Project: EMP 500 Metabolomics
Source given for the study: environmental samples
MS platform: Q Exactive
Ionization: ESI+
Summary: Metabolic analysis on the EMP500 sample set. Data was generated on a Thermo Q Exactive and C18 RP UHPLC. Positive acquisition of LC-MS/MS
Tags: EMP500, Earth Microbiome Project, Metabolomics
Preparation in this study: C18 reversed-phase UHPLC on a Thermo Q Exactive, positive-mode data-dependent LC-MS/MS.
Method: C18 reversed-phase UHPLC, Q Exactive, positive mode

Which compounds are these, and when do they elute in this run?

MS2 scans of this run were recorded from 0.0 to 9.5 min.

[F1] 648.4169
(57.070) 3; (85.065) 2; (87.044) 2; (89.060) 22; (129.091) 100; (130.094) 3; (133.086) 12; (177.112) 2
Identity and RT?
C29H62NO14+; most likely C29H58O14 as [M+NH4]+. No structure assigned. Confidence 0.99. tR 3.0 min.
Structure candidates for C29H58O14 [M+NH4]+, most likely first: CCC(C)C(=O)OCCOCCOCCOCCOCCOCCOCCOCCOCCOCCOCCOCCO, p=0.18; CC(C)CC(=O)OCCOCCOCCOCCOCCOCCOCCOCCOCCOCCOCCOCCO (in silico), p=0.06; CCCCC(=O)OCCOCCOCCOCCOCCOCCOCCOCCOCCOCCOCCOCCO (in silico), p=0.05; not listed, p=0.71

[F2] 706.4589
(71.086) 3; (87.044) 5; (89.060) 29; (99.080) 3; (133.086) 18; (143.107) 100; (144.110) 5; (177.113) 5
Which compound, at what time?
Fragment formulas: 177.113 C8H17O4+, 143.107 C8H15O2+, 89.060 C4H9O2+. C32H68NO15+; most likely C32H64O15 as [M+NH4]+. No structure assigned. Confidence 0.99. tR 3.3 min.
Structure candidates for C32H64O15 [M+NH4]+, most likely first: CCCCCC(=O)OCCOCCOCCOCCOCCOCCOCCOCCOCCOCCOCCOCCOCCO (in silico), p=0.18; not listed, p=0.82

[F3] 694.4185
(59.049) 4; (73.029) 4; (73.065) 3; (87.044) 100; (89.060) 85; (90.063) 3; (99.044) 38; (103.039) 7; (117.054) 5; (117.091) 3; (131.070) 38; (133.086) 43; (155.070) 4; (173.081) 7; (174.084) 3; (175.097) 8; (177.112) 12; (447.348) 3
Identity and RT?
Peaks explained: 131.070 C6H11O3+, 99.044 C5H7O2+, 89.060 C4H9O2+, 87.044 C4H7O2+. C30H64NO16+; most likely C30H60O16 as [M+NH4]+. No structure assigned. Likely class: Organooxygen compounds. Confidence 0.95. tR 2.5 min.
Structure candidates for C30H60O16 [M+NH4]+, most likely first: CC(=O)OCCOCCOCCOCCOCCOCCOCCOCCOCCOCCOCCOCCOCCOCCO (in silico), p=0.18; not listed, p=0.82

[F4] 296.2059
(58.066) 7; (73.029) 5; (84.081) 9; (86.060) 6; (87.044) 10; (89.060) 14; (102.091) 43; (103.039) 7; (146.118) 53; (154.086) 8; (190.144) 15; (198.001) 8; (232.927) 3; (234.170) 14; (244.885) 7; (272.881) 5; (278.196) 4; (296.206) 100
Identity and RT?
Fragment formulas: 234.170 C11H24NO4+, 190.144 C9H20NO3+, 146.118 C7H16NO2+, 102.091 C5H12NO+. C13H30NO6+; most likely C13H29NO6 as [M+H]+. No structure assigned. Likely class: Organooxygen compounds. Confidence 0.93. tR 0.5 min.
Structure candidates for C13H29NO6 [M+H]+, most likely first: CN(CCOCCO)CCOCCOCCOCCO, p=0.40; CN(CCO)CCOCCOCCOCCOCCO, p=0.04; not listed, p=0.56

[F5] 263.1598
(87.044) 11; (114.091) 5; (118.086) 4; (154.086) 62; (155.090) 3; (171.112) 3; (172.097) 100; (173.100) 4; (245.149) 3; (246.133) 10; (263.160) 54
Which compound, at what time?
Main product ions: 172.097 C8H14NO3+, 154.086 C8H12NO2+, 87.044 C4H7O2+. C11H23N2O5+; most likely C11H22N2O5 as [M+H]+. No structure assigned. Confidence 0.85. tR 0.4 min.

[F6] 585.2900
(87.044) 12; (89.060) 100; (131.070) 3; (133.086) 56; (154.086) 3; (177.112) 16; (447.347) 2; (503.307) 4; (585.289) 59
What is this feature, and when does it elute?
Peaks explained: 177.112 C8H17O4+, 89.060 C4H9O2+, 87.044 C4H7O2+. Best ion formula, uncertain: C24H50KO13+. Likely class: Organooxygen compounds. Confidence 0.78. tR 2.1 min.
Structure candidates for C24H50O13 [M+K]+, most likely first: dodecaethylene glycol, OCCOCCOCCOCCOCCOCCOCCOCCOCCOCCOCCOCCO, p=0.24; not listed, p=0.76

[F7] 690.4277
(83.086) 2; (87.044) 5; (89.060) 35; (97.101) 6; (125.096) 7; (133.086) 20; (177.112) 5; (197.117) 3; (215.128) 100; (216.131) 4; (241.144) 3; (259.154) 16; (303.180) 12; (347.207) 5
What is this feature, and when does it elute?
C31H64NO15+; most likely C31H60O15 as [M+NH4]+. No structure assigned. Confidence 0.98. tR 2.9 min.
Structure candidates for C31H60O15 [M+NH4]+, most likely first: O=C(O)CCCCCCCC(=O)OCCOCCOCCOCCOCCOCCOCCOCCOCCOCCOCCO (in silico), p=0.20; not listed, p=0.80

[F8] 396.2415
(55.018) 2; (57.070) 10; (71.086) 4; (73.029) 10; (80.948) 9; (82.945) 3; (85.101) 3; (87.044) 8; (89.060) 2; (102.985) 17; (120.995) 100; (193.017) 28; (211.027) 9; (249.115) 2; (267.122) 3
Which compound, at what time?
C18H38NO6S+; most likely C18H34O6S as [M+NH4]+. No structure assigned. Confidence 0.95. tR 4.8 min.
Structure candidates for C18H34O6S [M+NH4]+, most likely first: CCCCCCCCCCCCOC(=O)CCS(=O)(=O)CCC(=O)O (in silico), p=0.17; not listed, p=0.83

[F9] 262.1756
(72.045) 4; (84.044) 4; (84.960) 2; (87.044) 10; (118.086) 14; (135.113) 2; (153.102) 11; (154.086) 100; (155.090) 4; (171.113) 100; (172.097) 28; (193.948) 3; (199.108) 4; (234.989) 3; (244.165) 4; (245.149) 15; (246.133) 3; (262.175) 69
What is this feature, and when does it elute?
Fragments: 245.149 C11H21N2O4+, 172.097 C8H14NO3+, 171.113 C8H15N2O2+, 154.086 C8H12NO2+. The ion is C11H24N3O4+. Confidence 0.98. tR 0.3 min.

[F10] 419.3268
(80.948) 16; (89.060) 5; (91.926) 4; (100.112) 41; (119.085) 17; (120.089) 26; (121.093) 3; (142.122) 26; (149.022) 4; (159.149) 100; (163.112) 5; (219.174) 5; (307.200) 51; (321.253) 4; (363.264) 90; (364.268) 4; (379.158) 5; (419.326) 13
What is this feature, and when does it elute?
C25H43N2O3+; most likely C25H42N2O3 as [M+H]+. No structure assigned. Likely class: Benzene and substituted derivatives. Confidence 1.00. tR 3.8 min.
Structure candidates for C25H42N2O3 [M+H]+, most likely first: CC(=O)NCCCCCCNC(=O)CCc1cc(C(C)(C)C)c(O)c(C(C)(C)C)c1 (in silico), p=0.18; not listed, p=0.82

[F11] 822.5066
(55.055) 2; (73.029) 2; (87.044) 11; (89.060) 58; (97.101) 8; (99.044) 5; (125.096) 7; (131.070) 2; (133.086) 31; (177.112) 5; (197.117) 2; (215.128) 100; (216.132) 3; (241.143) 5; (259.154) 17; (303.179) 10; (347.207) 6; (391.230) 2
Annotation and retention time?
C37H76NO18+; most likely C37H72O18 as [M+NH4]+. No structure assigned. Confidence 0.94. tR 3.0 min.
Structure candidates for C37H72O18 [M+NH4]+, most likely first: O=C(O)CCCCCCCC(=O)OCCOCCOCCOCCOCCOCCOCCOCCOCCOCCOCCOCCOCCOCCO (in silico), p=0.17; not listed, p=0.83

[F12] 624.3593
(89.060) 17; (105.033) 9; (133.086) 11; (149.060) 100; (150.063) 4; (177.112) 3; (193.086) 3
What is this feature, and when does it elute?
Peaks explained: 149.060 C9H9O2+, 89.060 C4H9O2+. C29H54NO13+; most likely C29H50O13 as [M+NH4]+. No structure assigned. Confidence 0.99. tR 3.0 min.
Structure candidates for C29H50O13 [M+NH4]+, most likely first: O=C(OCCOCCOCCOCCOCCOCCOCCOCCOCCOCCOCCO)c1ccccc1 (in silico), p=0.21; not listed, p=0.79

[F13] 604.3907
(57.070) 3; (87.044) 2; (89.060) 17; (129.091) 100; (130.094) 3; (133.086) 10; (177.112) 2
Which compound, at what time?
C27H58NO13+; most likely C27H54O13 as [M+NH4]+. No structure assigned. Confidence 0.98. tR 3.0 min.
Structure candidates for C27H54O13 [M+NH4]+, most likely first: CCC(C)C(=O)OCCOCCOCCOCCOCCOCCOCCOCCOCCOCCOCCO, p=0.23; CC(C)CC(=O)OCCOCCOCCOCCOCCOCCOCCOCCOCCOCCOCCO (in silico), p=0.06; CCCCC(=O)OCCOCCOCCOCCOCCOCCOCCOCCOCCOCCOCCO (in silico), p=0.05; not listed, p=0.66

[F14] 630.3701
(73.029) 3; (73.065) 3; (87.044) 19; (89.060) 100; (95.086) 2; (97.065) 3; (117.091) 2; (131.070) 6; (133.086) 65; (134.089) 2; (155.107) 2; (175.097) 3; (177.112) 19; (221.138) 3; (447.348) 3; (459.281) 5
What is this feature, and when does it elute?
The ion is C26H57NNaO14+. This ion alone may not settle the call. Confidence 0.91. tR 2.8 min.

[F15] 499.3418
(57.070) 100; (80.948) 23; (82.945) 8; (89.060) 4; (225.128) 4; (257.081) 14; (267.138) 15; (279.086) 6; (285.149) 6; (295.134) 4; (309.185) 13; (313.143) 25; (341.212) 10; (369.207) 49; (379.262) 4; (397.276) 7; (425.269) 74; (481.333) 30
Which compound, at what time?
The ion is C31H47O5+. Confidence 0.93. tR 5.4 min.

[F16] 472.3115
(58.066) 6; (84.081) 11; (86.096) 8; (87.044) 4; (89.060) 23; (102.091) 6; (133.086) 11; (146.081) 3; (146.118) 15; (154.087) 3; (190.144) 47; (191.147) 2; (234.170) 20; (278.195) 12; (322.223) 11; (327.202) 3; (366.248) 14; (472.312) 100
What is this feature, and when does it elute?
C21H46NO10+; most likely C21H45NO10 as [M+H]+. No structure assigned. Likely class: Organooxygen compounds. Confidence 0.95. tR 1.6 min.
Structure candidates for C21H45NO10 [M+H]+, most likely first: CN(CCOCCOCCO)CCOCCOCCOCCOCCOCCOCCO, p=0.08; CN(CCOCCOCCOCCO)CCOCCOCCOCCOCCOCCO, p=0.07; CN(CCOCCOCCOCCOCCO)CCOCCOCCOCCOCCO, p=0.07; not listed, p=0.78

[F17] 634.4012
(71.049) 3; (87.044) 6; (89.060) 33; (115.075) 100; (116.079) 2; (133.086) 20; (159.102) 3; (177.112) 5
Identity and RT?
C28H60NO14+; most likely C28H56O14 as [M+NH4]+. No structure assigned. Confidence 0.97. tR 2.8 min.
Structure candidates for C28H56O14 [M+NH4]+, most likely first: CCCC(=O)OCCOCCOCCOCCOCCOCCOCCOCCOCCOCCOCCOCCO, p=0.28; O=C(O)CCCCCOCCOCCOCCOCCOCCOCCOCCOCCOCCOCCOCCO (in silico), p=0.04; not listed, p=0.68

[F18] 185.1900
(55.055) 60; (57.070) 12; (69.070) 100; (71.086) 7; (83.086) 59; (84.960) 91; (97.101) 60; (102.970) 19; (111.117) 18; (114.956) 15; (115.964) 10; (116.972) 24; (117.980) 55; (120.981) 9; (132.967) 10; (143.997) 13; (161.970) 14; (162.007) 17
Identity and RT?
The ion is C12H25O+. Confidence 1.00. tR 3.3 min.

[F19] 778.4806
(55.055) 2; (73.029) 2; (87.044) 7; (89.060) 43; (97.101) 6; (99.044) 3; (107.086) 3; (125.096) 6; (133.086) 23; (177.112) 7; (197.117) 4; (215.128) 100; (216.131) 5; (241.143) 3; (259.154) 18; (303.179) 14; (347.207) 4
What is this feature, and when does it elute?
C35H72NO17+; most likely C35H68O17 as [M+NH4]+. No structure assigned. Confidence 0.99. tR 2.9 min.
Structure candidates for C35H68O17 [M+NH4]+, most likely first: O=C(O)CCCCCCCC(=O)OCCOCCOCCOCCOCCOCCOCCOCCOCCOCCOCCOCCOCCO (in silico), p=0.22; not listed, p=0.78

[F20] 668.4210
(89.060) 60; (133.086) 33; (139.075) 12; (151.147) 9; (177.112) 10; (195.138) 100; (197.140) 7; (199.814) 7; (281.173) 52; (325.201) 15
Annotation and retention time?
Assigned ions: 325.201 C18H29O5+, 281.173 C16H25O4+, 195.138 C12H19O2+, 89.060 C4H9O2+. C32H62NO13+; most likely C32H58O13 as [M+NH4]+. No structure assigned. Confidence 0.96. tR 3.6 min.

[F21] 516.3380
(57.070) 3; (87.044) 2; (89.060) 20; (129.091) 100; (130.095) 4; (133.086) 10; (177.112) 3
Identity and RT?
C23H50NO11+; most likely C23H46O11 as [M+NH4]+. No structure assigned. Confidence 0.98. tR 2.9 min.
